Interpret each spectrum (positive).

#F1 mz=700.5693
- above 60% of base peak: 264.266
- 5-25%: 158.965, 226.949, 252.268 [C17H34N+], 265.272, 282.279 [C18H36NO+]
- below 5%: 502.500 [C34H64NO+ (loss of C6H14O7)], 520.513 [C34H66NO2+ (loss of C6H12O6)]
Annotation: Level 3: HexCer 18:1;O2/16:0 | C40H77NO8 | [M+H]+. Observed at 8.6 min.

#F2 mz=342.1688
- above 60% of base peak: 296.164 [C19H22NO2+ (loss of CH2O2)]
- 25-60%: 137.061 [C8H9O2+], 342.168 [precursor]
- 5-25%: 104.052, 105.038, 119.084, 131.085 [C10H11+], 145.103 [C11H13+ (loss of C9H11NO4)], 151.034, 161.137, 163.155, 172.111, 213.059, 213.095, 226.088 [C14H12NO2+ (loss of C6H12O2)], 228.104 [C14H14NO2+ (loss of C6H10O2)], 233.034, 239.090, 240.109, 254.110, 279.137 [C19H19O2+ (loss of CH5NO2)], 297.165, 326.227, 327.077, 328.074
- below 5%: 102.048, 136.079, 141.071 [C11H9+], 152.044, 186.101, 193.123 [C12H17O2+ (loss of C8H7NO2)], 212.152, 219.065 [C12H11O4+ (loss of C8H13N)], 229.088 [C14H13O3+ (loss of C6H11NO)], 251.044, 297.107
Annotation: Ion formula C20H24NO4+; adduct and structure open. (p = 0.91). Observed at 5.0 min.

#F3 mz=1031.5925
- above 60% of base peak: 462.269
- 25-60%: 480.275, 498.296
- 5-25%: 301.137, 319.239 [C19H31N2O2+], 337.239, 338.248 [C23H32NO+], 462.182, 463.217, 463.272, 464.258 [C32H34NO2+], 480.135, 480.213, 481.285, 482.273, 499.302, 500.288, 516.308, 560.241, 561.276
- below 5%: 157.136, 175.027, 219.112, 602.272, 1027.892
Annotation: Ion formula C52H91N2O14S2+; adduct and structure open. (p = 1.00). Observed at 4.3 min.

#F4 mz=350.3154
- above 60% of base peak: 95.062 [C5H7N2+], 112.088 [C5H10N3+]
- 25-60%: 350.313
- 5-25%: 96.064, 113.093
Annotation: C21H40N3O+; most likely C21H39N3O as [M+H]+. No structure assigned. Likely class: Fatty Acyls. (p = 0.99). Observed at 5.6 min.

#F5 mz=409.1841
- above 60% of base peak: 188.069 [C6H10N3O4+]
- 5-25%: 144.064, 146.057 [C4H8N3O3+], 159.096, 170.062, 189.072, 205.096 [C11H13N2O2+], 235.106
- below 5%: 147.068 [C7H7N4+], 169.084
Annotation: Ion formula C22H25N4O4+; adduct and structure open. Likely class: Indoles and derivatives. (p = 0.99). Observed at 0.8 min.
Candidates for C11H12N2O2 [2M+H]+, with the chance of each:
30% Tryptophan, NC(Cc1c[nH]c2ccccc12)C(=O)O
70% something else

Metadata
Source given for the study: animalia
Instrument: maXis
Preparation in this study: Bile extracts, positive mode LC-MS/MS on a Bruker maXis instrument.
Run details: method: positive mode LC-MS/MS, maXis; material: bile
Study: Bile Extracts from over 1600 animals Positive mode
